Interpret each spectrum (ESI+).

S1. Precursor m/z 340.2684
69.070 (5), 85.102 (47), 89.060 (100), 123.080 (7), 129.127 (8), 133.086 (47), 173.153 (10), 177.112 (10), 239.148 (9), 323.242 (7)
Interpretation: C16H38NO6+; most likely C16H34O6 as [M+NH4]+. No structure assigned. Class: Organooxygen compounds. (p = 0.99). RT 14.8 min.
Possible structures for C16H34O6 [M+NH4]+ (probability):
  2-[2-[2-[2-(2-hexoxyethoxy)ethoxy]ethoxy]ethoxy]ethanol, CCCCCCOCCOCCOCCOCCOCCO 0.30
  CC(C)CCCOCCOCCOCCOCCOCCO 0.12
  CCC(C)CCOCCOCCOCCOCCOCCO 0.11
  not listed 0.47
Peaks:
  m/z 69.070 C5H9+
  m/z 85.102 C6H13+
  m/z 89.060 C4H9O2+
  m/z 123.080 C8H11O+
  m/z 129.127 C8H17O+
  m/z 133.086 C6H13O3+
  m/z 173.153 C10H21O2+ (C6H17NO4 lost)
  m/z 177.112 C8H17O4+ (C8H21NO2 lost)
  m/z 323.242 C16H35O6+ (NH3 lost)

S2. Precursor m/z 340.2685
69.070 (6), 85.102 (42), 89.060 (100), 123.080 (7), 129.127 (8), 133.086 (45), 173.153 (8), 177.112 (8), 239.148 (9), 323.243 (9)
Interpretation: C16H38NO6+; most likely C16H34O6 as [M+NH4]+. No structure assigned. Class: Organooxygen compounds. (p = 0.99). RT 14.8 min.
Possible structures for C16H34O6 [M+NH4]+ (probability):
  2-[2-[2-[2-(2-hexoxyethoxy)ethoxy]ethoxy]ethoxy]ethanol, CCCCCCOCCOCCOCCOCCOCCO 0.30
  CC(C)CCCOCCOCCOCCOCCOCCO 0.12
  CCC(C)CCOCCOCCOCCOCCOCCO 0.11
  not listed 0.47
Peaks:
  m/z 69.070 C5H9+
  m/z 85.102 C6H13+
  m/z 89.060 C4H9O2+
  m/z 123.080 C8H11O+
  m/z 129.127 C8H17O+
  m/z 133.086 C6H13O3+
  m/z 173.153 C10H21O2+ (C6H17NO4 lost)
  m/z 177.112 C8H17O4+ (C8H21NO2 lost)
  m/z 239.148 C10H23O6+ (C6H15N lost)
  m/z 323.243 C16H35O6+ (NH3 lost)

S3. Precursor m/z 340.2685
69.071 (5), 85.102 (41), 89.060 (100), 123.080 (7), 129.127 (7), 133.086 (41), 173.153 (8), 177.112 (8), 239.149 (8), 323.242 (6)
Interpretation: C16H38NO6+; most likely C16H34O6 as [M+NH4]+. No structure assigned. Class: Organooxygen compounds. (p = 0.99). RT 14.8 min.
Possible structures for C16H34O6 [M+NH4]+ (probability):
  2-[2-[2-[2-(2-hexoxyethoxy)ethoxy]ethoxy]ethoxy]ethanol, CCCCCCOCCOCCOCCOCCOCCO 0.30
  CC(C)CCCOCCOCCOCCOCCOCCO 0.12
  CCC(C)CCOCCOCCOCCOCCOCCO 0.11
  not listed 0.47
Peaks:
  m/z 69.071 C5H9+
  m/z 85.102 C6H13+
  m/z 89.060 C4H9O2+
  m/z 123.080 C8H11O+
  m/z 129.127 C8H17O+
  m/z 133.086 C6H13O3+
  m/z 173.153 C10H21O2+ (C6H17NO4 lost)
  m/z 177.112 C8H17O4+ (C8H21NO2 lost)
  m/z 239.149 C10H23O6+ (C6H15N lost)

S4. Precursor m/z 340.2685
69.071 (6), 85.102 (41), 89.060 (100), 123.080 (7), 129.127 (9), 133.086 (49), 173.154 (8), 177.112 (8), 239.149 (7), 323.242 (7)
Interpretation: C16H38NO6+; most likely C16H34O6 as [M+NH4]+. No structure assigned. Class: Organooxygen compounds. (p = 0.99). RT 14.8 min.
Possible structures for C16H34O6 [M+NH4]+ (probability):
  2-[2-[2-[2-(2-hexoxyethoxy)ethoxy]ethoxy]ethoxy]ethanol, CCCCCCOCCOCCOCCOCCOCCO 0.30
  CC(C)CCCOCCOCCOCCOCCOCCO 0.12
  CCC(C)CCOCCOCCOCCOCCOCCO 0.11
  not listed 0.47
Peaks:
  m/z 69.071 C5H9+
  m/z 85.102 C6H13+
  m/z 89.060 C4H9O2+
  m/z 123.080 C8H11O+
  m/z 129.127 C8H17O+
  m/z 133.086 C6H13O3+
  m/z 173.154 C10H21O2+ (C6H17NO4 lost)
  m/z 177.112 C8H17O4+ (C8H21NO2 lost)
  m/z 239.149 C10H23O6+ (C6H15N lost)

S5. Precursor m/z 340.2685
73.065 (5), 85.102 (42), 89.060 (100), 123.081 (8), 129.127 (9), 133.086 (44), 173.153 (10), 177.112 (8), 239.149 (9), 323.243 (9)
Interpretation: C16H38NO6+; most likely C16H34O6 as [M+NH4]+. No structure assigned. Class: Organooxygen compounds. (p = 0.99). RT 14.9 min.
Possible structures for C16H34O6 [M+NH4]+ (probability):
  2-[2-[2-[2-(2-hexoxyethoxy)ethoxy]ethoxy]ethoxy]ethanol, CCCCCCOCCOCCOCCOCCOCCO 0.30
  CC(C)CCCOCCOCCOCCOCCOCCO 0.12
  CCC(C)CCOCCOCCOCCOCCOCCO 0.11
  not listed 0.47
Peaks:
  m/z 73.065 C4H9O+
  m/z 85.102 C6H13+
  m/z 89.060 C4H9O2+
  m/z 123.081 C8H11O+
  m/z 129.127 C8H17O+
  m/z 133.086 C6H13O3+
  m/z 173.153 C10H21O2+ (C6H17NO4 lost)
  m/z 177.112 C8H17O4+ (C8H21NO2 lost)
  m/z 239.149 C10H23O6+ (C6H15N lost)
  m/z 323.243 C16H35O6+ (NH3 lost)

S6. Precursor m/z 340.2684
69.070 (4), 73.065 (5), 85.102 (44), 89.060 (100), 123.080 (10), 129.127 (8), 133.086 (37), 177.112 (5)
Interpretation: C16H38NO6+; most likely C16H34O6 as [M+NH4]+. No structure assigned. Class: Organooxygen compounds. (p = 0.99). RT 14.9 min.
Possible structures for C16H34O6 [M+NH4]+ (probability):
  2-[2-[2-[2-(2-hexoxyethoxy)ethoxy]ethoxy]ethoxy]ethanol, CCCCCCOCCOCCOCCOCCOCCO 0.30
  CC(C)CCCOCCOCCOCCOCCOCCO 0.12
  CCC(C)CCOCCOCCOCCOCCOCCO 0.11
  not listed 0.47
Peaks:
  m/z 69.070 C5H9+
  m/z 73.065 C4H9O+
  m/z 85.102 C6H13+
  m/z 89.060 C4H9O2+
  m/z 123.080 C8H11O+
  m/z 129.127 C8H17O+
  m/z 133.086 C6H13O3+
  m/z 177.112 C8H17O4+ (C8H21NO2 lost)

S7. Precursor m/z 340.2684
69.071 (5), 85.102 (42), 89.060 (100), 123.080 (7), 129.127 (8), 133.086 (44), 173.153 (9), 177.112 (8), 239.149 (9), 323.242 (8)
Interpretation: C16H38NO6+; most likely C16H34O6 as [M+NH4]+. No structure assigned. Class: Organooxygen compounds. (p = 0.99). RT 14.9 min.
Possible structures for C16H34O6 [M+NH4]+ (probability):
  2-[2-[2-[2-(2-hexoxyethoxy)ethoxy]ethoxy]ethoxy]ethanol, CCCCCCOCCOCCOCCOCCOCCO 0.30
  CC(C)CCCOCCOCCOCCOCCOCCO 0.12
  CCC(C)CCOCCOCCOCCOCCOCCO 0.11
  not listed 0.47
Peaks:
  m/z 69.071 C5H9+
  m/z 85.102 C6H13+
  m/z 89.060 C4H9O2+
  m/z 123.080 C8H11O+
  m/z 129.127 C8H17O+
  m/z 133.086 C6H13O3+
  m/z 173.153 C10H21O2+ (C6H17NO4 lost)
  m/z 177.112 C8H17O4+ (C8H21NO2 lost)
  m/z 239.149 C10H23O6+ (C6H15N lost)
  m/z 323.242 C16H35O6+ (NH3 lost)

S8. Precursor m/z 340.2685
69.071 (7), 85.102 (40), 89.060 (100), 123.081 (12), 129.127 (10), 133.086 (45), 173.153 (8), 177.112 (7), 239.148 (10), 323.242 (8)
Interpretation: C16H38NO6+; most likely C16H34O6 as [M+NH4]+. No structure assigned. Class: Organooxygen compounds. (p = 0.99). RT 14.9 min.
Possible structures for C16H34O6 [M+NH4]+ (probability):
  2-[2-[2-[2-(2-hexoxyethoxy)ethoxy]ethoxy]ethoxy]ethanol, CCCCCCOCCOCCOCCOCCOCCO 0.30
  CC(C)CCCOCCOCCOCCOCCOCCO 0.12
  CCC(C)CCOCCOCCOCCOCCOCCO 0.11
  not listed 0.47
Peaks:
  m/z 69.071 C5H9+
  m/z 85.102 C6H13+
  m/z 89.060 C4H9O2+
  m/z 123.081 C8H11O+
  m/z 129.127 C8H17O+
  m/z 133.086 C6H13O3+
  m/z 173.153 C10H21O2+ (C6H17NO4 lost)
  m/z 177.112 C8H17O4+ (C8H21NO2 lost)
  m/z 239.148 C10H23O6+ (C6H15N lost)

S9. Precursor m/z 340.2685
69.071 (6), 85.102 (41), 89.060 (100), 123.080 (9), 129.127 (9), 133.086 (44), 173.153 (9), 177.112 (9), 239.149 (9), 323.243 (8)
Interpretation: C16H38NO6+; most likely C16H34O6 as [M+NH4]+. No structure assigned. Class: Organooxygen compounds. (p = 0.99). RT 14.9 min.
Possible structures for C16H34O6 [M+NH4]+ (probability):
  2-[2-[2-[2-(2-hexoxyethoxy)ethoxy]ethoxy]ethoxy]ethanol, CCCCCCOCCOCCOCCOCCOCCO 0.30
  CC(C)CCCOCCOCCOCCOCCOCCO 0.12
  CCC(C)CCOCCOCCOCCOCCOCCO 0.11
  not listed 0.47
Peaks:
  m/z 69.071 C5H9+
  m/z 85.102 C6H13+
  m/z 89.060 C4H9O2+
  m/z 123.080 C8H11O+
  m/z 129.127 C8H17O+
  m/z 133.086 C6H13O3+
  m/z 173.153 C10H21O2+ (C6H17NO4 lost)
  m/z 177.112 C8H17O4+ (C8H21NO2 lost)
  m/z 239.149 C10H23O6+ (C6H15N lost)
  m/z 323.243 C16H35O6+ (NH3 lost)

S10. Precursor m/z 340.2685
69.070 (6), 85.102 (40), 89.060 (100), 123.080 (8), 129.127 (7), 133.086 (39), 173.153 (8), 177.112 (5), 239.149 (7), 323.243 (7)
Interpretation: C16H38NO6+; most likely C16H34O6 as [M+NH4]+. No structure assigned. Class: Organooxygen compounds. (p = 0.99). RT 14.9 min.
Possible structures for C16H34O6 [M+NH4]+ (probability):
  2-[2-[2-[2-(2-hexoxyethoxy)ethoxy]ethoxy]ethoxy]ethanol, CCCCCCOCCOCCOCCOCCOCCO 0.30
  CC(C)CCCOCCOCCOCCOCCOCCO 0.12
  CCC(C)CCOCCOCCOCCOCCOCCO 0.11
  not listed 0.47
Peaks:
  m/z 69.070 C5H9+
  m/z 85.102 C6H13+
  m/z 89.060 C4H9O2+
  m/z 123.080 C8H11O+
  m/z 129.127 C8H17O+
  m/z 133.086 C6H13O3+
  m/z 173.153 C10H21O2+ (C6H17NO4 lost)
  m/z 177.112 C8H17O4+ (C8H21NO2 lost)
  m/z 239.149 C10H23O6+ (C6H15N lost)
  m/z 323.243 C16H35O6+ (NH3 lost)

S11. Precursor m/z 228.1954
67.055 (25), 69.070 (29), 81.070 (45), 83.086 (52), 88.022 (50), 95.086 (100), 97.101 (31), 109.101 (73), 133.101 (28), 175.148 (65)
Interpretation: The ion is C13H26NO2+. Class: Fatty Acyls. (p = 1.00). RT 15.0 min.
Peaks:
  m/z 67.055 C5H7+ (C8H19NO2 lost)
  m/z 69.070 C5H9+ (C8H17NO2 lost)
  m/z 81.070 C6H9+ (C7H17NO2 lost)
  m/z 83.086 C6H11+ (C7H15NO2 lost)
  m/z 95.086 C7H11+ (C6H15NO2 lost)
  m/z 97.101 C7H13+ (C6H13NO2 lost)
  m/z 109.101 C8H13+ (C5H13NO2 lost)
  m/z 133.101 C10H13+ (C3H13NO2 lost)
  m/z 175.148 C13H19+ (2 H2O + NH3 lost)

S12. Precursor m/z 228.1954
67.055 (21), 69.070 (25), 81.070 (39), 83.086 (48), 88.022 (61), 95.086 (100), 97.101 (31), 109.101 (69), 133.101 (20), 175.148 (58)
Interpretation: The ion is C13H26NO2+. Class: Fatty Acyls. (p = 1.00). RT 15.0 min.
Peaks:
  m/z 67.055 C5H7+ (C8H19NO2 lost)
  m/z 69.070 C5H9+ (C8H17NO2 lost)
  m/z 81.070 C6H9+ (C7H17NO2 lost)
  m/z 83.086 C6H11+ (C7H15NO2 lost)
  m/z 95.086 C7H11+ (C6H15NO2 lost)
  m/z 97.101 C7H13+ (C6H13NO2 lost)
  m/z 109.101 C8H13+ (C5H13NO2 lost)
  m/z 133.101 C10H13+ (C3H13NO2 lost)
  m/z 175.148 C13H19+ (2 H2O + NH3 lost)

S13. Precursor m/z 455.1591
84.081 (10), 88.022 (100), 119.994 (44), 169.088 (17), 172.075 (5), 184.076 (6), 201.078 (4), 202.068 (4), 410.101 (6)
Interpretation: Unassigned. RT 15.0 min.

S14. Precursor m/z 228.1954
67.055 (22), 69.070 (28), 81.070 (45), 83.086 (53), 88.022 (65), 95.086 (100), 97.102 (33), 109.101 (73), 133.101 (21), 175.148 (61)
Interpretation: C13H26NO2+; most likely C13H25NO2 as [M+H]+. No structure assigned. Class: Fatty Acyls. (p = 0.93). RT 15.0 min.
Possible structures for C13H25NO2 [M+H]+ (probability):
  13-aminotridec-8-enoic acid, NCCCCC=CCCCCCCC(=O)O 0.38
  not listed 0.62
Peaks:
  m/z 67.055 C5H7+ (C8H19NO2 lost)
  m/z 69.070 C5H9+ (C8H17NO2 lost)
  m/z 81.070 C6H9+ (C7H17NO2 lost)
  m/z 83.086 C6H11+ (C7H15NO2 lost)
  m/z 95.086 C7H11+ (C6H15NO2 lost)
  m/z 97.102 C7H13+ (C6H13NO2 lost)
  m/z 109.101 C8H13+ (C5H13NO2 lost)
  m/z 133.101 C10H13+ (C3H13NO2 lost)
  m/z 175.148 C13H19+ (2 H2O + NH3 lost)

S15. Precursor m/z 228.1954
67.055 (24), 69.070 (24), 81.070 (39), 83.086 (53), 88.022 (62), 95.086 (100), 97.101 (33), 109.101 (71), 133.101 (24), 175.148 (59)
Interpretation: C13H26NO2+; most likely C13H25NO2 as [M+H]+. No structure assigned. Class: Fatty Acyls. (p = 0.93). RT 15.0 min.
Possible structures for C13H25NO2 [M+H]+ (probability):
  13-aminotridec-8-enoic acid, NCCCCC=CCCCCCCC(=O)O 0.38
  not listed 0.62
Peaks:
  m/z 67.055 C5H7+ (C8H19NO2 lost)
  m/z 69.070 C5H9+ (C8H17NO2 lost)
  m/z 81.070 C6H9+ (C7H17NO2 lost)
  m/z 83.086 C6H11+ (C7H15NO2 lost)
  m/z 95.086 C7H11+ (C6H15NO2 lost)
  m/z 97.101 C7H13+ (C6H13NO2 lost)
  m/z 109.101 C8H13+ (C5H13NO2 lost)
  m/z 133.101 C10H13+ (C3H13NO2 lost)
  m/z 175.148 C13H19+ (2 H2O + NH3 lost)

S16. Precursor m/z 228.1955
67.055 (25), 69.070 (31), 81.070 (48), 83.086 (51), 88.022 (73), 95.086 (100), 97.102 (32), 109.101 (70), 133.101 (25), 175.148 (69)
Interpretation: The ion is C13H26NO2+. Class: Fatty Acyls. (p = 1.00). RT 15.0 min.
Peaks:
  m/z 67.055 C5H7+ (C8H19NO2 lost)
  m/z 69.070 C5H9+ (C8H17NO2 lost)
  m/z 81.070 C6H9+ (C7H17NO2 lost)
  m/z 83.086 C6H11+ (C7H15NO2 lost)
  m/z 95.086 C7H11+ (C6H15NO2 lost)
  m/z 97.102 C7H13+ (C6H13NO2 lost)
  m/z 109.101 C8H13+ (C5H13NO2 lost)
  m/z 133.101 C10H13+ (C3H13NO2 lost)
  m/z 175.148 C13H19+ (2 H2O + NH3 lost)

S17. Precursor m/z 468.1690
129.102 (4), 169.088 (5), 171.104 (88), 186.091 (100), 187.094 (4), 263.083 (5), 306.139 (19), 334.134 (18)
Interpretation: Unassigned. RT 15.0 min.

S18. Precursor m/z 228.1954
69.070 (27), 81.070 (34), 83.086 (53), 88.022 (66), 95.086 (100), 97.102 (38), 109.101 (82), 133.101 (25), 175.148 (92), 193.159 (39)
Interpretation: The ion is C13H26NO2+. Class: Fatty Acyls. (p = 1.00). RT 15.0 min.
Peaks:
  m/z 69.070 C5H9+ (C8H17NO2 lost)
  m/z 81.070 C6H9+ (C7H17NO2 lost)
  m/z 83.086 C6H11+ (C7H15NO2 lost)
  m/z 95.086 C7H11+ (C6H15NO2 lost)
  m/z 97.102 C7H13+ (C6H13NO2 lost)
  m/z 109.101 C8H13+ (C5H13NO2 lost)
  m/z 133.101 C10H13+ (C3H13NO2 lost)
  m/z 175.148 C13H19+ (2 H2O + NH3 lost)
  m/z 193.159 C13H21O+ (H2O + NH3 lost)

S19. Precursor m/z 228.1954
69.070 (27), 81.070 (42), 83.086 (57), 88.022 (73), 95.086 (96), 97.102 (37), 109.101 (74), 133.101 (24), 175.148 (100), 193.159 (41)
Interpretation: The ion is C13H26NO2+. Class: Fatty Acyls. (p = 1.00). RT 15.0 min.
Peaks:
  m/z 69.070 C5H9+ (C8H17NO2 lost)
  m/z 81.070 C6H9+ (C7H17NO2 lost)
  m/z 83.086 C6H11+ (C7H15NO2 lost)
  m/z 95.086 C7H11+ (C6H15NO2 lost)
  m/z 97.102 C7H13+ (C6H13NO2 lost)
  m/z 109.101 C8H13+ (C5H13NO2 lost)
  m/z 133.101 C10H13+ (C3H13NO2 lost)
  m/z 175.148 C13H19+ (2 H2O + NH3 lost)
  m/z 193.159 C13H21O+ (H2O + NH3 lost)

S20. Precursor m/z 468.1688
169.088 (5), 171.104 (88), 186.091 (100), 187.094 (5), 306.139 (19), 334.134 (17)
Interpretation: No annotation. RT 15.0 min.

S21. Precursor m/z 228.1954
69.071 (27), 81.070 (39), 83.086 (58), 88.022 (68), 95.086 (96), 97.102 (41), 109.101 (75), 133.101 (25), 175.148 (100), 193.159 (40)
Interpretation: The ion is C13H26NO2+. Class: Fatty Acyls. (p = 1.00). RT 15.0 min.
Peaks:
  m/z 69.071 C5H9+ (C8H17NO2 lost)
  m/z 81.070 C6H9+ (C7H17NO2 lost)
  m/z 83.086 C6H11+ (C7H15NO2 lost)
  m/z 95.086 C7H11+ (C6H15NO2 lost)
  m/z 97.102 C7H13+ (C6H13NO2 lost)
  m/z 109.101 C8H13+ (C5H13NO2 lost)
  m/z 133.101 C10H13+ (C3H13NO2 lost)
  m/z 175.148 C13H19+ (2 H2O + NH3 lost)
  m/z 193.159 C13H21O+ (H2O + NH3 lost)

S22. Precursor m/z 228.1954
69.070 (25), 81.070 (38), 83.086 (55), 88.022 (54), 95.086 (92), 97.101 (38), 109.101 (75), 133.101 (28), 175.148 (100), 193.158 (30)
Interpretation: The ion is C13H26NO2+. Class: Fatty Acyls. (p = 1.00). RT 15.0 min.
Peaks:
  m/z 69.070 C5H9+ (C8H17NO2 lost)
  m/z 81.070 C6H9+ (C7H17NO2 lost)
  m/z 83.086 C6H11+ (C7H15NO2 lost)
  m/z 95.086 C7H11+ (C6H15NO2 lost)
  m/z 97.101 C7H13+ (C6H13NO2 lost)
  m/z 109.101 C8H13+ (C5H13NO2 lost)
  m/z 133.101 C10H13+ (C3H13NO2 lost)
  m/z 175.148 C13H19+ (2 H2O + NH3 lost)
  m/z 193.158 C13H21O+ (H2O + NH3 lost)

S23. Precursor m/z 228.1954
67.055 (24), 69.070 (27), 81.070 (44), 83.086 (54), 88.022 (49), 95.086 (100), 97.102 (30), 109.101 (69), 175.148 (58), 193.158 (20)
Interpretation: The ion is C13H26NO2+. Class: Fatty Acyls. (p = 1.00). RT 15.1 min.
Peaks:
  m/z 67.055 C5H7+ (C8H19NO2 lost)
  m/z 69.070 C5H9+ (C8H17NO2 lost)
  m/z 81.070 C6H9+ (C7H17NO2 lost)
  m/z 83.086 C6H11+ (C7H15NO2 lost)
  m/z 95.086 C7H11+ (C6H15NO2 lost)
  m/z 97.102 C7H13+ (C6H13NO2 lost)
  m/z 109.101 C8H13+ (C5H13NO2 lost)
  m/z 175.148 C13H19+ (2 H2O + NH3 lost)
  m/z 193.158 C13H21O+ (H2O + NH3 lost)

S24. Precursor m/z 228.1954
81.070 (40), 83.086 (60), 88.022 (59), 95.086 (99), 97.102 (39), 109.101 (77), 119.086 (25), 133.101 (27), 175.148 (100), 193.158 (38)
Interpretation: The ion is C13H26NO2+. Class: Fatty Acyls. (p = 1.00). RT 15.1 min.
Peaks:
  m/z 81.070 C6H9+ (C7H17NO2 lost)
  m/z 83.086 C6H11+ (C7H15NO2 lost)
  m/z 95.086 C7H11+ (C6H15NO2 lost)
  m/z 97.102 C7H13+ (C6H13NO2 lost)
  m/z 109.101 C8H13+ (C5H13NO2 lost)
  m/z 119.086 C9H11+ (C4H15NO2 lost)
  m/z 133.101 C10H13+ (C3H13NO2 lost)
  m/z 175.148 C13H19+ (2 H2O + NH3 lost)
  m/z 193.158 C13H21O+ (H2O + NH3 lost)

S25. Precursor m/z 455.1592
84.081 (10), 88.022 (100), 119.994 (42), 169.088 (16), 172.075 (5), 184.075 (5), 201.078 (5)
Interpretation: No confident match or formula. RT 15.1 min.

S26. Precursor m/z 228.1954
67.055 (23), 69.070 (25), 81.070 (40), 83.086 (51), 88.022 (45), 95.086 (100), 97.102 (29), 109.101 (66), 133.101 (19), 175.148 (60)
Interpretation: The ion is C13H26NO2+. Class: Fatty Acyls. (p = 1.00). RT 15.1 min.
Peaks:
  m/z 67.055 C5H7+ (C8H19NO2 lost)
  m/z 69.070 C5H9+ (C8H17NO2 lost)
  m/z 81.070 C6H9+ (C7H17NO2 lost)
  m/z 83.086 C6H11+ (C7H15NO2 lost)
  m/z 95.086 C7H11+ (C6H15NO2 lost)
  m/z 97.102 C7H13+ (C6H13NO2 lost)
  m/z 109.101 C8H13+ (C5H13NO2 lost)
  m/z 133.101 C10H13+ (C3H13NO2 lost)
  m/z 175.148 C13H19+ (2 H2O + NH3 lost)

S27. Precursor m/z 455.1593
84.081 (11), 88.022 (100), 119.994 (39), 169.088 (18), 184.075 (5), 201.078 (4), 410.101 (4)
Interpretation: Unknown. RT 15.1 min.

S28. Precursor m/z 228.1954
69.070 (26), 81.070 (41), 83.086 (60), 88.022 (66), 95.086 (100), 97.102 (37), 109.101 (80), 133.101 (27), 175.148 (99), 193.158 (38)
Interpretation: The ion is C13H26NO2+. Class: Fatty Acyls. (p = 1.00). RT 15.1 min.
Peaks:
  m/z 69.070 C5H9+ (C8H17NO2 lost)
  m/z 81.070 C6H9+ (C7H17NO2 lost)
  m/z 83.086 C6H11+ (C7H15NO2 lost)
  m/z 95.086 C7H11+ (C6H15NO2 lost)
  m/z 97.102 C7H13+ (C6H13NO2 lost)
  m/z 109.101 C8H13+ (C5H13NO2 lost)
  m/z 133.101 C10H13+ (C3H13NO2 lost)
  m/z 175.148 C13H19+ (2 H2O + NH3 lost)
  m/z 193.158 C13H21O+ (H2O + NH3 lost)

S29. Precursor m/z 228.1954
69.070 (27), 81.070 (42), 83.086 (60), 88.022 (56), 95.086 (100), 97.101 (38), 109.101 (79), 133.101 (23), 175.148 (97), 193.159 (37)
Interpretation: The ion is C13H26NO2+. Class: Fatty Acyls. (p = 1.00). RT 15.1 min.
Peaks:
  m/z 69.070 C5H9+ (C8H17NO2 lost)
  m/z 81.070 C6H9+ (C7H17NO2 lost)
  m/z 83.086 C6H11+ (C7H15NO2 lost)
  m/z 95.086 C7H11+ (C6H15NO2 lost)
  m/z 97.101 C7H13+ (C6H13NO2 lost)
  m/z 109.101 C8H13+ (C5H13NO2 lost)
  m/z 133.101 C10H13+ (C3H13NO2 lost)
  m/z 175.148 C13H19+ (2 H2O + NH3 lost)
  m/z 193.159 C13H21O+ (H2O + NH3 lost)

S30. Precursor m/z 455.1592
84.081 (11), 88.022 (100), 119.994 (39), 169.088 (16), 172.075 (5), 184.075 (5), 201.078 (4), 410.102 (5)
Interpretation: Unknown. RT 15.1 min.

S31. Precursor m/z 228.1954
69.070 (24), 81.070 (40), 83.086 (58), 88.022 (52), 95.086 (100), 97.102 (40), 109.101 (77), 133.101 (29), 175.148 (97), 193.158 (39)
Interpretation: The ion is C13H26NO2+. Class: Fatty Acyls. (p = 1.00). RT 15.1 min.
Peaks:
  m/z 69.070 C5H9+ (C8H17NO2 lost)
  m/z 81.070 C6H9+ (C7H17NO2 lost)
  m/z 83.086 C6H11+ (C7H15NO2 lost)
  m/z 95.086 C7H11+ (C6H15NO2 lost)
  m/z 97.102 C7H13+ (C6H13NO2 lost)
  m/z 109.101 C8H13+ (C5H13NO2 lost)
  m/z 133.101 C10H13+ (C3H13NO2 lost)
  m/z 175.148 C13H19+ (2 H2O + NH3 lost)
  m/z 193.158 C13H21O+ (H2O + NH3 lost)

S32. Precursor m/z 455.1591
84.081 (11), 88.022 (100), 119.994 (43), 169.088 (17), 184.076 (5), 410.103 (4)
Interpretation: Not annotated. RT 15.1 min.

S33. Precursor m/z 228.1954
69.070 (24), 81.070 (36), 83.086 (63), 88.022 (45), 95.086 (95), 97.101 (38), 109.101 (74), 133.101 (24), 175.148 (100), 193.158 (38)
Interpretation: The ion is C13H26NO2+. Class: Fatty Acyls. (p = 1.00). RT 15.1 min.
Peaks:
  m/z 69.070 C5H9+ (C8H17NO2 lost)
  m/z 81.070 C6H9+ (C7H17NO2 lost)
  m/z 83.086 C6H11+ (C7H15NO2 lost)
  m/z 95.086 C7H11+ (C6H15NO2 lost)
  m/z 97.101 C7H13+ (C6H13NO2 lost)
  m/z 109.101 C8H13+ (C5H13NO2 lost)
  m/z 133.101 C10H13+ (C3H13NO2 lost)
  m/z 175.148 C13H19+ (2 H2O + NH3 lost)
  m/z 193.158 C13H21O+ (H2O + NH3 lost)

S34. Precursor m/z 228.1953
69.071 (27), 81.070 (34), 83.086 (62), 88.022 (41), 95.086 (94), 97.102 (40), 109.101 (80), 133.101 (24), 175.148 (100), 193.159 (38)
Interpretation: The ion is C13H26NO2+. Class: Fatty Acyls. (p = 1.00). RT 15.1 min.
Peaks:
  m/z 69.071 C5H9+ (C8H17NO2 lost)
  m/z 81.070 C6H9+ (C7H17NO2 lost)
  m/z 83.086 C6H11+ (C7H15NO2 lost)
  m/z 95.086 C7H11+ (C6H15NO2 lost)
  m/z 97.102 C7H13+ (C6H13NO2 lost)
  m/z 109.101 C8H13+ (C5H13NO2 lost)
  m/z 133.101 C10H13+ (C3H13NO2 lost)
  m/z 175.148 C13H19+ (2 H2O + NH3 lost)
  m/z 193.159 C13H21O+ (H2O + NH3 lost)

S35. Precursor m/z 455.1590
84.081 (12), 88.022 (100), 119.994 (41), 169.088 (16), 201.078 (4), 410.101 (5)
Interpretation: Unknown. RT 15.1 min.

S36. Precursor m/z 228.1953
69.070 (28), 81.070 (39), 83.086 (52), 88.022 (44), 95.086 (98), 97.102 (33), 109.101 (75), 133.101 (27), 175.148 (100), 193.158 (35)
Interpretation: The ion is C13H26NO2+. Class: Fatty Acyls. (p = 1.00). RT 15.1 min.
Peaks:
  m/z 69.070 C5H9+ (C8H17NO2 lost)
  m/z 81.070 C6H9+ (C7H17NO2 lost)
  m/z 83.086 C6H11+ (C7H15NO2 lost)
  m/z 95.086 C7H11+ (C6H15NO2 lost)
  m/z 97.102 C7H13+ (C6H13NO2 lost)
  m/z 109.101 C8H13+ (C5H13NO2 lost)
  m/z 133.101 C10H13+ (C3H13NO2 lost)
  m/z 175.148 C13H19+ (2 H2O + NH3 lost)
  m/z 193.158 C13H21O+ (H2O + NH3 lost)

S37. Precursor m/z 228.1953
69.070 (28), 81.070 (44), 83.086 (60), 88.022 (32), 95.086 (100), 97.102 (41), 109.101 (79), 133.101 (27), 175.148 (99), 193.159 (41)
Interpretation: The ion is C13H26NO2+. Class: Fatty Acyls. (p = 1.00). RT 15.2 min.
Peaks:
  m/z 69.070 C5H9+ (C8H17NO2 lost)
  m/z 81.070 C6H9+ (C7H17NO2 lost)
  m/z 83.086 C6H11+ (C7H15NO2 lost)
  m/z 95.086 C7H11+ (C6H15NO2 lost)
  m/z 97.102 C7H13+ (C6H13NO2 lost)
  m/z 109.101 C8H13+ (C5H13NO2 lost)
  m/z 133.101 C10H13+ (C3H13NO2 lost)
  m/z 175.148 C13H19+ (2 H2O + NH3 lost)
  m/z 193.159 C13H21O+ (H2O + NH3 lost)

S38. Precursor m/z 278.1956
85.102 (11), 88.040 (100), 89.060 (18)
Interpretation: The ion is C13H28NO5+. Class: Carboxylic acids and derivatives. (p = 0.97). RT 15.2 min.
Peaks:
  m/z 85.102 C6H13+ (C7H15NO5 lost)
  m/z 88.040 C3H6NO2+ (C10H22O3 lost)
  m/z 89.060 C4H9O2+ (C9H19NO3 lost)

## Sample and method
Source given for the study: environmental samples
Study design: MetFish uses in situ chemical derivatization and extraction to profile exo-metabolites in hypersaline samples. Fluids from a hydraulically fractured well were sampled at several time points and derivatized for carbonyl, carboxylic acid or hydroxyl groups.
Sample: method: carboxylic derivatization
Title: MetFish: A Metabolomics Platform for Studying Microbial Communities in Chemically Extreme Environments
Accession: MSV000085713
